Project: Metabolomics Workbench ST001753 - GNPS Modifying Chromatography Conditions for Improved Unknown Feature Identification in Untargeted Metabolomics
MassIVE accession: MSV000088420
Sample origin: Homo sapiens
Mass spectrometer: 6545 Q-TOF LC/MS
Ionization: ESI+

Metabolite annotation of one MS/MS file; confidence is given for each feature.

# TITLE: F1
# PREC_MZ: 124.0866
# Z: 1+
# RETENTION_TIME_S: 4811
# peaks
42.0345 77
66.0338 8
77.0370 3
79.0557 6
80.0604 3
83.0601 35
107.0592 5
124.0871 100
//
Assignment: Composition C6H10N3+; not identified further. Estimated probability 1.00.
Annotated peaks: 42.0345 = C2H4N+ loss of C4H6N2 | 66.0338 = C4H4N+ loss of C2H6N2 | 83.0601 = C4H7N2+ loss of C2H3N | 107.0592 = C6H7N2+ loss of NH3 | 124.0871 = C6H10N3+ (precursor)

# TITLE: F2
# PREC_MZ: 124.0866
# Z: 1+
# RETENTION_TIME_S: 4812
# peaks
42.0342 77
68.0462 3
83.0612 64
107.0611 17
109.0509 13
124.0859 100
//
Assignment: Composition C6H10N3+; not identified further. Estimated probability 1.00.
Annotated peaks: 42.0342 = C2H4N+ loss of C4H6N2 | 83.0612 = C4H7N2+ loss of C2H3N | 107.0611 = C6H7N2+ loss of NH3 | 124.0859 = C6H10N3+ (precursor)

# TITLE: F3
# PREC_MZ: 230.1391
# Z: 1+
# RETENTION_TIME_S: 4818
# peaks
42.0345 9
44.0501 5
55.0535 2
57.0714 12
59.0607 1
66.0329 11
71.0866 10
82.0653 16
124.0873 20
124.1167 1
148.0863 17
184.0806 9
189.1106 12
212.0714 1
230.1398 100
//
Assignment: Composition C12H16N5+; not identified further. Class: Diazines. Estimated probability 0.94.
Annotated peaks: 42.0345 = C2H4N+ | 44.0501 = C2H6N+ | 55.0535 = C4H7+ | 59.0607 = C2H7N2+ | 66.0329 = C4H4N+ | 82.0653 = C5H8N+ | 124.0873 = C6H10N3+ | 148.0863 = C8H10N3+ loss of C4H6N2 | 230.1398 = C12H16N5+ (precursor)

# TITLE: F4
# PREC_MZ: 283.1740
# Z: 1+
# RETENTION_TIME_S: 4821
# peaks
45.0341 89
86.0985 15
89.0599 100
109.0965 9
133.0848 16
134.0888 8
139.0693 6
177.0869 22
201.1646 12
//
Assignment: Best structure, with high confidence: Hexaethylene glycol, OCCOCCOCCOCCOCCOCCO (C12H26O7, [M+H]+). Estimated probability 0.94.
Chance of each structure for C12H26O7 [M+H]+: Hexaethylene glycol, OCCOCCOCCOCCOCCOCCO: 0.94 | not listed: 0.06
Annotated peaks: 45.0341 = C2H5O+ | 89.0599 = C4H9O2+ (piece *CCOCCO) | 133.0848 = C6H13O3+ (piece *CCOCCOCCO)

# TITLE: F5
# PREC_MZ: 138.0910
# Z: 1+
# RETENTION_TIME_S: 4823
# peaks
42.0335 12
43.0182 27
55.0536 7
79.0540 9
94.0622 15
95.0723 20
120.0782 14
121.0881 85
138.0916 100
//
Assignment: Ion C8H12NO+, likely [M+H]+ of C8H11NO; structure open. Estimated probability 0.72.
Chance of each structure: 2,4,6-Trimethylpyridine 1-oxide, Cc1cc(C)[n+]([O-])c(C)c1 as [M+H]+: 0.25 | 1-hydroxy-2,4,5-trimethylpyridin-1-ium, Cc1cc(C)[n+](O)cc1C as [M]+: 0.13 | 1-hydroxy-2,3,6-trimethylpyridin-1-ium, Cc1ccc(C)[n+](O)c1C as [M]+: 0.09 | 1-hydroxy-2,3,4-trimethylpyridin-1-ium, Cc1cc[n+](O)c(C)c1C as [M]+: 0.07 | 2,3,5-trimethyl-1-oxidopyridin-1-ium, Cc1cc(C)c(C)[n+]([O-])c1 as [M+H]+: 0.04 | not listed: 0.42
Annotated peaks: 42.0335 = C2H4N+ loss of C6H8O | 43.0182 = C2H3O+ loss of C6H9N | 55.0536 = C4H7+ loss of C4H5NO | 79.0540 = C6H7+ loss of C2H5NO | 121.0881 = C8H11N+• | 138.0916 = C8H12NO+ (precursor)

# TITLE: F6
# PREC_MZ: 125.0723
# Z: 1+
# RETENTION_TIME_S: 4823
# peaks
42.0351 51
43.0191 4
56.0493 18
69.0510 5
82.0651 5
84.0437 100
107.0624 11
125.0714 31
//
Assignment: Composition C6H9N2O+; not identified further. Estimated probability 0.92.
Annotated peaks: 56.0493 = C3H6N+ loss of C3H3NO | 82.0651 = C5H8N+ loss of HNCO | 84.0437 = C4H6NO+ loss of C2H3N | 125.0714 = C6H9N2O+ (precursor)

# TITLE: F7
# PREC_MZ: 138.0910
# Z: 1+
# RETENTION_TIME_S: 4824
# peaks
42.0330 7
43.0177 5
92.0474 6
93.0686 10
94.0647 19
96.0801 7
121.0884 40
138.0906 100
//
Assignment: Composition C8H12NO+; not identified further. Estimated probability 1.00.
Chance of each structure: 2,4,6-Trimethylpyridine 1-oxide, Cc1cc(C)[n+]([O-])c(C)c1 as [M+H]+: 0.24 | 1-hydroxy-2,4,5-trimethylpyridin-1-ium, Cc1cc(C)[n+](O)cc1C as [M]+: 0.13 | 1-hydroxy-2,3,6-trimethylpyridin-1-ium, Cc1ccc(C)[n+](O)c1C as [M]+: 0.09 | 1-hydroxy-2,3,4-trimethylpyridin-1-ium, Cc1cc[n+](O)c(C)c1C as [M]+: 0.07 | 2,3,5-trimethyl-1-oxidopyridin-1-ium, Cc1cc(C)c(C)[n+]([O-])c1 as [M+H]+: 0.04 | not listed: 0.43
Annotated peaks: 42.0330 = C2H4N+ loss of C6H8O | 43.0177 = C2H3O+ loss of C6H9N | 93.0686 = C7H9+ loss of CH3NO | 94.0647 = C6H8N+ loss of C2H4O | 96.0801 = C6H10N+ loss of C2H2O | 121.0884 = C8H11N+• | 138.0906 = C8H12NO+ (precursor)

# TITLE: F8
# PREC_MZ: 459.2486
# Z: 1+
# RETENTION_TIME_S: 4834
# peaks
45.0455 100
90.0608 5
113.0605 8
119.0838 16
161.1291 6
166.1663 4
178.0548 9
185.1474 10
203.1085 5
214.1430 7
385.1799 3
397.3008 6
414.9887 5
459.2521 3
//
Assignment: No confident match or formula.

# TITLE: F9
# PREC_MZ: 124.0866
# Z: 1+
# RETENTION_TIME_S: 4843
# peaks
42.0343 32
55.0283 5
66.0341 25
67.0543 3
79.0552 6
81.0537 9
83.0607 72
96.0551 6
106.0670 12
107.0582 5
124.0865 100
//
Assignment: Composition C6H10N3+; not identified further. Estimated probability 1.00.
Annotated peaks: 42.0343 = C2H4N+ loss of C4H6N2 | 55.0283 = C2H3N2+ loss of C4H7N | 66.0341 = C4H4N+ loss of C2H6N2 | 67.0543 = C5H7+ loss of CH3N3 | 83.0607 = C4H7N2+ loss of C2H3N | 96.0551 = C4H6N3+ loss of C2H4 | 124.0865 = C6H10N3+ (precursor)

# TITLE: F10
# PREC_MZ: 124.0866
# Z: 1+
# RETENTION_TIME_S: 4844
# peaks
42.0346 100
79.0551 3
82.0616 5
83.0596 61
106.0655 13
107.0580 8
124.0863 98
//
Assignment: Composition C6H10N3+; not identified further. Estimated probability 1.00.
Annotated peaks: 42.0346 = C2H4N+ loss of C4H6N2 | 83.0596 = C4H7N2+ loss of C2H3N | 124.0863 = C6H10N3+ (precursor)

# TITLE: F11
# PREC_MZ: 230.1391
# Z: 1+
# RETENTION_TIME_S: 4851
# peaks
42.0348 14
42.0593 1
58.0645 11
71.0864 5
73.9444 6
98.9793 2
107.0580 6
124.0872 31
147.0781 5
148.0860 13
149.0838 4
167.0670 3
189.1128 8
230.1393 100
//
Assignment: Composition C12H16N5+; not identified further. Class: Diazines. Estimated probability 0.94.
Annotated peaks: 42.0348 = C2H4N+ | 58.0645 = C3H8N+ | 71.0864 = C5H11+ | 124.0872 = C6H10N3+ | 147.0781 = C8H9N3+• | 148.0860 = C8H10N3+ loss of C4H6N2 | 189.1128 = C10H13N4+ loss of C2H3N | 230.1393 = C12H16N5+ (precursor)

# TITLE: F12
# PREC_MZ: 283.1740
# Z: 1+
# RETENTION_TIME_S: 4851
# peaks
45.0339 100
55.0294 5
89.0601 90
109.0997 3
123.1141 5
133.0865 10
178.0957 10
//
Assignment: Best structure, with high confidence: Hexaethylene glycol, OCCOCCOCCOCCOCCOCCO (C12H26O7, [M+H]+). Class: Organooxygen compounds. Estimated probability 0.94.
Chance of each structure for C12H26O7 [M+H]+: Hexaethylene glycol, OCCOCCOCCOCCOCCOCCO: 0.94 | not listed: 0.06
Annotated peaks: 45.0339 = C2H5O+ | 89.0601 = C4H9O2+ (piece *CCOCCO) | 133.0865 = C6H13O3+ (piece *CCOCCOCCO)

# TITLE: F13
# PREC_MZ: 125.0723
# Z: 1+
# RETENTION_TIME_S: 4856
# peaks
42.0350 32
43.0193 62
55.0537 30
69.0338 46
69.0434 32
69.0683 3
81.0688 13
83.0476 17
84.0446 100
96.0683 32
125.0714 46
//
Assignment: Composition C6H9N2O+; not identified further. Estimated probability 0.91.
Annotated peaks: 55.0537 = C4H7+ loss of C2H2N2O | 69.0338 = C4H5O+ loss of C2H4N2 | 84.0446 = C4H6NO+ loss of C2H3N | 125.0714 = C6H9N2O+ (precursor)

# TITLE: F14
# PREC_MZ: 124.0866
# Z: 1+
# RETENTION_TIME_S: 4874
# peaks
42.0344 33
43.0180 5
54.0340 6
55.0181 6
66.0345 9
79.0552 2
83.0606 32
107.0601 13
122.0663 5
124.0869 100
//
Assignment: Composition C6H10N3+; not identified further. Estimated probability 1.00.
Annotated peaks: 42.0344 = C2H4N+ loss of C4H6N2 | 54.0340 = C3H4N+ loss of C3H6N2 | 66.0345 = C4H4N+ loss of C2H6N2 | 83.0606 = C4H7N2+ loss of C2H3N | 107.0601 = C6H7N2+ loss of NH3 | 124.0869 = C6H10N3+ (precursor)

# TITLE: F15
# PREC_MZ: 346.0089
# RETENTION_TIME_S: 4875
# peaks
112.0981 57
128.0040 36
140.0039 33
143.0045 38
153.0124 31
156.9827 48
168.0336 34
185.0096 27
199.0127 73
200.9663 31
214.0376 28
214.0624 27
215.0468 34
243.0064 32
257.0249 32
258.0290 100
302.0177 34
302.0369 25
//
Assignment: Unassigned.

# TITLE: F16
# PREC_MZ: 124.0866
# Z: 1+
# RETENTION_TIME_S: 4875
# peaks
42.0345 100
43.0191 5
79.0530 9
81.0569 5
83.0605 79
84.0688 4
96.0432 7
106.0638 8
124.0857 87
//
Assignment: Composition C6H10N3+; not identified further. Estimated probability 1.00.
Annotated peaks: 42.0345 = C2H4N+ loss of C4H6N2 | 83.0605 = C4H7N2+ loss of C2H3N | 124.0857 = C6H10N3+ (precursor)

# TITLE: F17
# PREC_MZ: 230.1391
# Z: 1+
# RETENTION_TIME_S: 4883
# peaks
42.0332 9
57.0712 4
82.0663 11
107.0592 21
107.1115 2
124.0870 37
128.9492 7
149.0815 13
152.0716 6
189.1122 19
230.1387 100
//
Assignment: Composition C12H16N5+; not identified further. Class: Diazines. Estimated probability 0.94.
Annotated peaks: 42.0332 = C2H4N+ | 107.0592 = C6H7N2+ | 124.0870 = C6H10N3+ | 149.0815 = C7H9N4+ loss of C5H7N | 189.1122 = C10H13N4+ loss of C2H3N | 230.1387 = C12H16N5+ (precursor)

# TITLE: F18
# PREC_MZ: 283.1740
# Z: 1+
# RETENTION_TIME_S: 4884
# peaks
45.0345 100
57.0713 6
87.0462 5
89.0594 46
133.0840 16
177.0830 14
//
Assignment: Best structure, with high confidence: Hexaethylene glycol, OCCOCCOCCOCCOCCOCCO (C12H26O7, [M+H]+). Class: Organooxygen compounds. Estimated probability 0.96.
Chance of each structure for C12H26O7 [M+H]+: Hexaethylene glycol, OCCOCCOCCOCCOCCOCCO: 0.96 | not listed: 0.04
Annotated peaks: 45.0345 = C2H5O+ | 89.0594 = C4H9O2+ (piece *CCOCCO)

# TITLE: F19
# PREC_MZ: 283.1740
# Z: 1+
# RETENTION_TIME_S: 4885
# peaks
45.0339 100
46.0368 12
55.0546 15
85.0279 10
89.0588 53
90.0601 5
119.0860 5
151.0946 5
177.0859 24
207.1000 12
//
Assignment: Best structure, with high confidence: Hexaethylene glycol, OCCOCCOCCOCCOCCOCCO (C12H26O7, [M+H]+). Class: Organooxygen compounds. Estimated probability 0.92.
Chance of each structure for C12H26O7 [M+H]+: Hexaethylene glycol, OCCOCCOCCOCCOCCOCCO: 0.92 | not listed: 0.08
Annotated peaks: 45.0339 = C2H5O+ | 55.0546 = C4H7+ | 85.0279 = C4H5O2+ | 89.0588 = C4H9O2+ (piece *CCOCCO) | 119.0860 = C9H11+

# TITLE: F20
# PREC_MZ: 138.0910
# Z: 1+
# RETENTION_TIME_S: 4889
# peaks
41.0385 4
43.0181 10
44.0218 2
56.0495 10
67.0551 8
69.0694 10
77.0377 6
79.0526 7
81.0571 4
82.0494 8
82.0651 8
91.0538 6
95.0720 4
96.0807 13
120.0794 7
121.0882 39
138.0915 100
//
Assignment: Composition C8H12NO+; not identified further. Estimated probability 0.96.
Chance of each structure for C8H12NO [M]+: 1-hydroxy-3,4,5-trimethylpyridin-1-ium, Cc1c[n+](O)cc(C)c1C: 0.06 | 1-hydroxy-2,4,6-trimethylpyridin-1-ium, Cc1cc(C)[n+](O)c(C)c1: 0.05 | 1-hydroxy-2,3,4-trimethylpyridin-1-ium, Cc1cc[n+](O)c(C)c1C: 0.05 | not listed: 0.84
Annotated peaks: 41.0385 = C3H5+ loss of C5H7NO | 43.0181 = C2H3O+ loss of C6H9N | 56.0495 = C3H6N+ loss of C5H6O | 67.0551 = C5H7+ loss of C3H5NO | 69.0694 = C5H9+ loss of C3H3NO | 77.0377 = C6H5+ loss of C2H7NO | 82.0651 = C5H8N+ loss of C3H4O | 91.0538 = C7H7+ loss of CH5NO | 96.0807 = C6H10N+ loss of C2H2O | 121.0882 = C8H11N+• | 138.0915 = C8H12NO+ (precursor)

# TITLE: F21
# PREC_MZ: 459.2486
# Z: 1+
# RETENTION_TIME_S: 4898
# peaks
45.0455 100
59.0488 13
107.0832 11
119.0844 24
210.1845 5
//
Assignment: Not annotated.

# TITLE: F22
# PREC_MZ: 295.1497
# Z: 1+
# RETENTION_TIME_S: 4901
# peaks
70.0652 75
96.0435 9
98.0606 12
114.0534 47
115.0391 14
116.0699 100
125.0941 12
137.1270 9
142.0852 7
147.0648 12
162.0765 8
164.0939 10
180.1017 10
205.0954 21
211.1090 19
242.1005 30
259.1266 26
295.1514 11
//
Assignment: Ion C11H23N2O7+, likely [M+H]+ of C11H22N2O7; structure open. Estimated probability 0.98.
Chance of each structure for C11H22N2O7 [M+H]+: NC(CCCNCC(=O)C(O)C(O)C(O)CO)C(=O)O (in silico): 0.17 | NCCCC(NCC(=O)C(O)C(O)C(O)CO)C(=O)O: 0.11 | NC(CCCNCC1(O)OCC(O)C(O)C1O)C(=O)O: 0.04 | NC(CCCNCC1(O)OC(CO)C(O)C1O)C(=O)O (in silico): 0.03 | not listed: 0.65
Annotated peaks: 70.0652 = C4H8N+ | 96.0435 = C5H6NO+ | 98.0606 = C5H8NO+ | 115.0391 = C5H7O3+ | 116.0699 = C5H10NO2+ | 142.0852 = C7H12NO2+ | 147.0648 = C6H11O4+ | 162.0765 = C6H12NO4+ | 164.0939 = C9H12N2O+• | 180.1017 = C10H14NO2+ | 242.1005 = C11H16NO5+ loss of 2 H2O + NH3 | 295.1514 = C11H23N2O7+ (precursor)

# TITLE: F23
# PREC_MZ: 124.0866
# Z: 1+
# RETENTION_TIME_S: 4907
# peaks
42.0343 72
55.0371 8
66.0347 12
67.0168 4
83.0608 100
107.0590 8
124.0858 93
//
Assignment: Composition C6H10N3+; not identified further. Estimated probability 1.00.
Annotated peaks: 42.0343 = C2H4N+ loss of C4H6N2 | 66.0347 = C4H4N+ loss of C2H6N2 | 83.0608 = C4H7N2+ loss of C2H3N | 124.0858 = C6H10N3+ (precursor)

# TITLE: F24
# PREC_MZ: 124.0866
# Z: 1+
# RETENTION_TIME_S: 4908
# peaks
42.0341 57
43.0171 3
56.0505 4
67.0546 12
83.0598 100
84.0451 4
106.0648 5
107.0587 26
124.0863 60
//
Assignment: Composition C6H10N3+; not identified further. Estimated probability 1.00.
Annotated peaks: 42.0341 = C2H4N+ loss of C4H6N2 | 67.0546 = C5H7+ loss of CH3N3 | 83.0598 = C4H7N2+ loss of C2H3N | 124.0863 = C6H10N3+ (precursor)

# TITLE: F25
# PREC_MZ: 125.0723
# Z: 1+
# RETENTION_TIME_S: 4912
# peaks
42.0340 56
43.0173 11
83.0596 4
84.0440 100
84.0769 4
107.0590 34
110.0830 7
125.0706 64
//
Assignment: Composition C6H9N2O+; not identified further. Estimated probability 0.92.
Annotated peaks: 42.0340 = C2H4N+ loss of C4H5NO | 43.0173 = C2H3O+ loss of C4H6N2 | 84.0440 = C4H6NO+ loss of C2H3N | 125.0706 = C6H9N2O+ (precursor)

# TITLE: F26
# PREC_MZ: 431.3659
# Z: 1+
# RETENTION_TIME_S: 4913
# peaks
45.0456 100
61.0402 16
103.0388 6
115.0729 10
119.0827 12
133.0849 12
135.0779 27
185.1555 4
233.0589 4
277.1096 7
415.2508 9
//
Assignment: No annotation.

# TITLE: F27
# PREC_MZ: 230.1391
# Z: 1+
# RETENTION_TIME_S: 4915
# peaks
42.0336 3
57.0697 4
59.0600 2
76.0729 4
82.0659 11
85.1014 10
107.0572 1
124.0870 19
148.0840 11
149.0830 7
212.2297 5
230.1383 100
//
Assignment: Composition C12H16N5+; not identified further. Class: Diazines. Estimated probability 0.94.
Annotated peaks: 42.0336 = C2H4N+ | 57.0697 = C4H9+ | 59.0600 = C2H7N2+ | 82.0659 = C5H8N+ | 85.1014 = C6H13+ | 124.0870 = C6H10N3+ | 230.1383 = C12H16N5+ (precursor)

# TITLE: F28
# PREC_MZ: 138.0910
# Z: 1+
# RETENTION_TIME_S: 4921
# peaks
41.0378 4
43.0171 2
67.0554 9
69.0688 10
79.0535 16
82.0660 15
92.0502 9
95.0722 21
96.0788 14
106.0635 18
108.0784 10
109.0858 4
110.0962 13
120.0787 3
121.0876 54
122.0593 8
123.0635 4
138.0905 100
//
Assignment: Composition C8H12NO+; not identified further. Class: Pyridines and derivatives. Estimated probability 0.99.
Chance of each structure for C8H12NO [M]+: 1-hydroxy-3,4,5-trimethylpyridin-1-ium, Cc1c[n+](O)cc(C)c1C: 0.38 | 1-hydroxy-2,3,4-trimethylpyridin-1-ium, Cc1cc[n+](O)c(C)c1C: 0.16 | 1-hydroxy-2,4,6-trimethylpyridin-1-ium, Cc1cc(C)[n+](O)c(C)c1: 0.13 | 1-hydroxy-2,3,6-trimethylpyridin-1-ium, Cc1ccc(C)[n+](O)c1C: 0.10 | 1-hydroxy-2,4,5-trimethylpyridin-1-ium, Cc1cc(C)[n+](O)cc1C: 0.05 | not listed: 0.18
Annotated peaks: 41.0378 = C3H5+ loss of C5H7NO | 43.0171 = C2H3O+ loss of C6H9N | 69.0688 = C5H9+ loss of C3H3NO | 79.0535 = C6H7+ loss of C2H5NO | 82.0660 = C5H8N+ loss of C3H4O | 92.0502 = C6H6N+ loss of C2H6O | 110.0962 = C7H12N+ loss of CO | 121.0876 = C8H11N+• | 122.0593 = C7H8NO+ loss of CH4 | 138.0905 = C8H12NO+ (precursor)

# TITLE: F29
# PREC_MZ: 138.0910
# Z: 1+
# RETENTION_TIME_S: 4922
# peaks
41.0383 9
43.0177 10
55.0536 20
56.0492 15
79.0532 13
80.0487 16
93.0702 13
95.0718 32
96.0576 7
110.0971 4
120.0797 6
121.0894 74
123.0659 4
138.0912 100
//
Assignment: Ion C8H12NO+, likely [M+H]+ of C8H11NO; structure open. Estimated probability 0.71.
Chance of each structure: 2,4,6-Trimethylpyridine 1-oxide, Cc1cc(C)[n+]([O-])c(C)c1 as [M+H]+: 0.25 | 1-hydroxy-2,4,5-trimethylpyridin-1-ium, Cc1cc(C)[n+](O)cc1C as [M]+: 0.13 | 1-hydroxy-2,3,6-trimethylpyridin-1-ium, Cc1ccc(C)[n+](O)c1C as [M]+: 0.09 | 1-hydroxy-2,3,4-trimethylpyridin-1-ium, Cc1cc[n+](O)c(C)c1C as [M]+: 0.07 | 2,3,5-trimethyl-1-oxidopyridin-1-ium, Cc1cc(C)c(C)[n+]([O-])c1 as [M+H]+: 0.04 | not listed: 0.42
Annotated peaks: 41.0383 = C3H5+ loss of C5H7NO | 43.0177 = C2H3O+ loss of C6H9N | 55.0536 = C4H7+ loss of C4H5NO | 56.0492 = C3H6N+ loss of C5H6O | 79.0532 = C6H7+ loss of C2H5NO | 80.0487 = C5H6N+ loss of C3H6O | 93.0702 = C7H9+ loss of CH3NO | 110.0971 = C7H12N+ loss of CO | 120.0797 = C8H10N+ loss of H2O | 121.0894 = C8H11N+• | 138.0912 = C8H12NO+ (precursor)
